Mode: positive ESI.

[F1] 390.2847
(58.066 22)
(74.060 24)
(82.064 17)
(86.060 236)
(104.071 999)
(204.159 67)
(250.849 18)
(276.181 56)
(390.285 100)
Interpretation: Ion formula probably C20H40NO6+. Another ion of the same compound would help confirm this. Retention time: 3.8 min.

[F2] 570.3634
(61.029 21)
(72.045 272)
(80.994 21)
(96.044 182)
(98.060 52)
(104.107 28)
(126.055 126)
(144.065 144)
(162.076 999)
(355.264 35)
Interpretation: Assigned ions: 162.076 C6H12NO4+, 144.065 C6H10NO3+, 126.055 C6H8NO2+, 98.060 C5H8NO+, 96.044 C5H6NO+, 72.045 C3H6NO+. Likely formula C30H51NO9 ([M+H]+, ion C30H52NO9+). Likely class: Steroids and steroid derivatives. Retention time: 3.9 min.

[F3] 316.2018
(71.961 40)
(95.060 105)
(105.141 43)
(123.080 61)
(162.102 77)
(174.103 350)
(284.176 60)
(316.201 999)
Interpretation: Peaks explained: 174.103 C10H12N3+, 162.102 C9H12N3+, 95.060 C5H7N2+. Ion formula probably C18H26N3O2+. Retention time: 4.0 min.

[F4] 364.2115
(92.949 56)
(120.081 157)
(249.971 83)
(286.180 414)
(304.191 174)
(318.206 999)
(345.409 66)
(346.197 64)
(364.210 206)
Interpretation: Main product ions: 318.206 C19H28NO3+, 304.191 C18H26NO3+, 286.180 C18H24NO2+, 120.081 C8H10N+. Likely formula C20H29NO5 ([M+H]+, ion C20H30NO5+). Likely class: Carboxylic acids and derivatives. Retention time: 4.0 min.

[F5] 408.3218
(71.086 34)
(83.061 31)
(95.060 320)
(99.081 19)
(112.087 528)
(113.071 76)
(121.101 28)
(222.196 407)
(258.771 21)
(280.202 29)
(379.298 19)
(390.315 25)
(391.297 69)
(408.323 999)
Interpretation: Peaks explained: 222.196 C13H24N3+, 112.087 C5H10N3+. Likely formula C23H41N3O3 ([M+H]+, ion C23H42N3O3+). Likely class: Fatty Acyls. Retention time: 4.0 min.
Ranked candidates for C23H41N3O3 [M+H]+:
  O=C(O)CCCCCCCCCCCCCCCCC(=O)NCCc1cnc[nH]1 (in silico): 0.11
  CCCCCCCCCCCCCCCCC(=O)NC(Cc1ncc[nH]1)C(=O)O: 0.09
  2-(heptadecanoylamino)-3-(1H-imidazol-5-yl)propanoic acid, CCCCCCCCCCCCCCCCC(=O)NC(Cc1cnc[nH]1)C(=O)O (in silico): 0.03
  something else: 0.77

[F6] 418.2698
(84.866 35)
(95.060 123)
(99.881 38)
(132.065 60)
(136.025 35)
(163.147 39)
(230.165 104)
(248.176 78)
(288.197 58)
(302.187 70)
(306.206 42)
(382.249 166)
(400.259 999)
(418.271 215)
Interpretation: Fragment formulas: 400.259 C23H34N3O3+, 382.249 C23H32N3O2+, 230.165 C14H20N3+, 95.060 C5H7N2+. Ion formula probably C23H36N3O4+. Retention time: 4.0 min.
Ranked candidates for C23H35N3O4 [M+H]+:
  CCCCCC(O)C=CC1C(O)CC(=O)C1CC=CCC(=O)NCCc1cnc[nH]1 (in silico): 0.12
  CCCCCC(O)C=CC1OCCC(=O)C1CC=CCC(=O)NCCc1cnc[nH]1 (in silico): 0.03
  something else: 0.85

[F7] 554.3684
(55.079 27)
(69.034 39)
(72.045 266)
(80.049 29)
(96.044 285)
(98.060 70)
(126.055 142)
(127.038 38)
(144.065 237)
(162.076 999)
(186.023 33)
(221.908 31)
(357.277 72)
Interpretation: Assigned ions: 162.076 C6H12NO4+, 144.065 C6H10NO3+, 126.055 C6H8NO2+, 98.060 C5H8NO+, 96.044 C5H6NO+, 72.045 C3H6NO+. Likely formula C30H51NO8 ([M+H]+, ion C30H52NO8+). Likely class: Steroids and steroid derivatives. Retention time: 4.1 min.

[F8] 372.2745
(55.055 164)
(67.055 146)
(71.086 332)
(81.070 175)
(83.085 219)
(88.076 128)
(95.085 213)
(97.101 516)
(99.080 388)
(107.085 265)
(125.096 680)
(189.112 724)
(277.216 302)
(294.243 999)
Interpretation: Assigned ions: 294.243 C18H32NO2+, 189.112 C9H17O4+, 125.096 C8H13O+, 99.080 C6H11O+, 97.101 C7H13+, 71.086 C5H11+. The ion is C20H38NO5+. Retention time: 4.1 min.

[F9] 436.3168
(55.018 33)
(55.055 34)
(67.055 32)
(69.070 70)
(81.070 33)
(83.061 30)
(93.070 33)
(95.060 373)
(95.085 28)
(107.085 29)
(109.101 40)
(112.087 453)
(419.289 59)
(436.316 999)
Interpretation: Fragment formulas: 112.087 C5H10N3+, 95.060 C5H7N2+. Ion formula probably C24H42N3O4+. Retention time: 4.2 min.

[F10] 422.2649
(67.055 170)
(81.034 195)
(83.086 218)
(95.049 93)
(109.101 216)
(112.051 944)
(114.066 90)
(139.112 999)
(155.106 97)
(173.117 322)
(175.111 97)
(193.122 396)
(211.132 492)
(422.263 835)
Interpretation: Assigned ions: 211.132 C12H19O3+, 193.122 C12H17O2+, 173.117 C9H17O3+, 139.112 C9H15O+, 112.051 C4H6N3O+, 83.086 C6H11+. Level 4: C22H35N3O5 | [M+H]+. Retention time: 4.3 min.

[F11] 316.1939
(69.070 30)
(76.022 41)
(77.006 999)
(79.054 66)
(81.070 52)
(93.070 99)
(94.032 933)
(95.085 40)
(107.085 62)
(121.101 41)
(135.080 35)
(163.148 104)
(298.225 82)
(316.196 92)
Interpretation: Main product ions: 163.148 C12H19+, 94.032 C2H8NOS+, 77.006 C2H5OS+. The ion is C16H30NO3S+. Retention time: 4.3 min.

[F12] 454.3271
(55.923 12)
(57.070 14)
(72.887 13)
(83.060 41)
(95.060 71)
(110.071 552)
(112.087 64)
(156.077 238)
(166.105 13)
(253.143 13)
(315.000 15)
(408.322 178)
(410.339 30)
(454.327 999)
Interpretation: Fragment formulas: 408.322 C23H42N3O3+, 156.077 C6H10N3O2+, 110.071 C5H8N3+. Likely formula C24H43N3O5 ([M+H]+, ion C24H44N3O5+). Retention time: 4.4 min.

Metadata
Source given for the study: environmental samples
MS platform: Q Exactive
Study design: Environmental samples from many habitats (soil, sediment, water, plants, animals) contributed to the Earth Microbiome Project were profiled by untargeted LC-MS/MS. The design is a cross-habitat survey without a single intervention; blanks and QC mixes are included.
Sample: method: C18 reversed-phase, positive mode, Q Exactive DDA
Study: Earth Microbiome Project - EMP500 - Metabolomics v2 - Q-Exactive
